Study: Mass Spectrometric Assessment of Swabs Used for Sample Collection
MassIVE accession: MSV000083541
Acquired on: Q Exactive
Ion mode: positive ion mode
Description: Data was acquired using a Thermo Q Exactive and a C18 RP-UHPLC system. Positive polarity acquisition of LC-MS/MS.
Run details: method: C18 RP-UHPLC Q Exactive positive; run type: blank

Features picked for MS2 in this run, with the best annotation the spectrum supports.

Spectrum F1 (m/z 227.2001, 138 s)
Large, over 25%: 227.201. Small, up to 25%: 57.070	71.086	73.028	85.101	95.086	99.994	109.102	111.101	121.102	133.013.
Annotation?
Likely formula C14H26O2 ([M+H]+, ion C14H27O2+).
Annotated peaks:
- 57.070 C4H9+
- 71.086 C5H11+
- 73.028 C3H5O2+
- 85.101 C6H13+
- 95.086 C7H11+
- 109.102 C8H13+
- 121.102 C9H13+
- 227.201 C14H27O2+ precursor
Structure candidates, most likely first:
- Vinyl laurate, C=COC(=O)CCCCCCCCCCC as [M+H]+, p=30%
- 2-hydroxyethyl dodecanoate, CCCCCCCCCCCC(=O)OCCO as [M+H-H2O]+, p=4%
- other, p=66%

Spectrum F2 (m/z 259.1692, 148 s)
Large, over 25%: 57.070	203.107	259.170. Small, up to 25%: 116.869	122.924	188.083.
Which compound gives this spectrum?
Ion formula C17H23O2+; adduct and structure open.
Annotated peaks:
- 57.070 C4H9+
- 188.083 C12H12O2+•
- 203.107 C13H15O2+ (loss of C4H8)
- 259.170 C17H23O2+ precursor
Structure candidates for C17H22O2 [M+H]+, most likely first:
- 1-(5-butyl-1-benzofuran-2-yl)-2,2-dimethylpropan-1-one, CCCCc1ccc2oc(C(=O)C(C)(C)C)cc2c1, p=6%
- 1-(3,5-ditert-butyl-4-hydroxyphenyl)prop-2-yn-1-one, C#CC(=O)c1cc(C(C)(C)C)c(O)c(C(C)(C)C)c1, p=4%
- other, p=90%

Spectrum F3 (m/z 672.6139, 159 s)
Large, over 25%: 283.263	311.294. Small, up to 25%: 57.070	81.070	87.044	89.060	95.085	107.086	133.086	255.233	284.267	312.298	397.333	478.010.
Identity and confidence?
Likely formula C40H78O6 ([M+NH4]+, ion C40H82NO6+).
Annotated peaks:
- 57.070 C4H9+
- 87.044 C4H7O2+
- 255.233 C16H31O2+
- 283.263 C18H35O2+
- 311.294 C20H39O2+
Structure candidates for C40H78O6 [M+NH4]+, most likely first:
- 2-[2-(2-hexadecanoyloxyethoxy)ethoxy]ethyl octadecanoate, CCCCCCCCCCCCCCCCCC(=O)OCCOCCOCCOC(=O)CCCCCCCCCCCCCCC, p=45%
- CC(C)CCCCCCCCCCCCCCC(=O)OCCOCCOCCOC(=O)CCCCCCCCCCCCC(C)C (in silico), p=4%
- other, p=51%

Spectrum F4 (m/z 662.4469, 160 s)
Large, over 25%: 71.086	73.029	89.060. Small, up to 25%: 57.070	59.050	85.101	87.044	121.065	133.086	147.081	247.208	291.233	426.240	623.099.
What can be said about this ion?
Likely formula C34H60O11 ([M+NH4]+, ion C34H64NO11+). Class: Benzene and substituted derivatives.
Annotated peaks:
- 57.070 C4H9+
- 59.050 C3H7O+
- 71.086 C5H11+
- 73.029 C3H5O2+
- 85.101 C6H13+
- 87.044 C4H7O2+
- 89.060 C4H9O2+
- 121.065 C8H9O+
- 133.086 C6H13O3+
- 147.081 C10H11O+
- 291.233 C19H31O2+
Structure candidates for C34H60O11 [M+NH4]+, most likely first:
- CCCCCCCCCc1ccc(OCCOCCOCCOCCOCCOCCOCCOCCOCCOC=O)cc1 (in silico), p=14%
- CCCCCCCCCc1ccc(OCCOCCOCCOCCOCCOCCOCCOCCOCCC(=O)O)cc1, p=13%
- CCCCCCCCCc1ccc(OCCOCCOCCOCCOCCOCCOCCOCCOCC(=O)OC)cc1, p=5%
- other, p=68%

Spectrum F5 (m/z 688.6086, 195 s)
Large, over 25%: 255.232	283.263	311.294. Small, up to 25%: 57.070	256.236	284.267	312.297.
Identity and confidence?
Ion formula C40H82NO7+; adduct and structure open.
Annotated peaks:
- 255.232 C16H31O2+
- 283.263 C18H35O2+
- 311.294 C20H39O2+

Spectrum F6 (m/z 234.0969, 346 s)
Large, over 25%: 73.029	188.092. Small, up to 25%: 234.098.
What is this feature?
Ion formula C9H16NO6+; adduct and structure open. Class: Carboxylic acids and derivatives.
Annotated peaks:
- 73.029 C3H5O2+
- 188.092 C8H14NO4+ (loss of CH2O2)
- 234.098 C9H16NO6+ precursor
Structure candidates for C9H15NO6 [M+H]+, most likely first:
- 2-[bis(2-formyloxyethyl)amino]ethyl formate, O=COCCN(CCOC=O)CCOC=O, p=42%
- 3-[bis(2-formyloxyethyl)amino]propanoic acid, O=COCCN(CCOC=O)CCC(=O)O, p=5%
- 3-[bis(2-carboxyethyl)amino]propanoic acid, O=C(O)CCN(CCC(=O)O)CCC(=O)O, p=4%
- other, p=49%

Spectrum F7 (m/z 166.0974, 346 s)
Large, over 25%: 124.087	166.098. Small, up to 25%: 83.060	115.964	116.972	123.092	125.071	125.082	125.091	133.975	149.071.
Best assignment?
Likely formula C8H11N3O ([M+H]+, ion C8H12N3O+).
Annotated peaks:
- 123.092 C7H11N2+ (loss of HNCO)
- 124.087 C6H10N3+ (loss of C2H2O)
- 125.071 C6H9N2O+ (loss of C2H3N)
- 149.071 C8H9N2O+ (loss of NH3)
- 166.098 C8H12N3O+ precursor

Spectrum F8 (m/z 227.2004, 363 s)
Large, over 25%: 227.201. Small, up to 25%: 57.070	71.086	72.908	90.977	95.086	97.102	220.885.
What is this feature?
Ion formula C14H27O2+; adduct and structure open. Class: Fatty Acyls.
Annotated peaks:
- 57.070 C4H9+
- 71.086 C5H11+
- 95.086 C7H11+
- 97.102 C7H13+
- 227.201 C14H27O2+ precursor
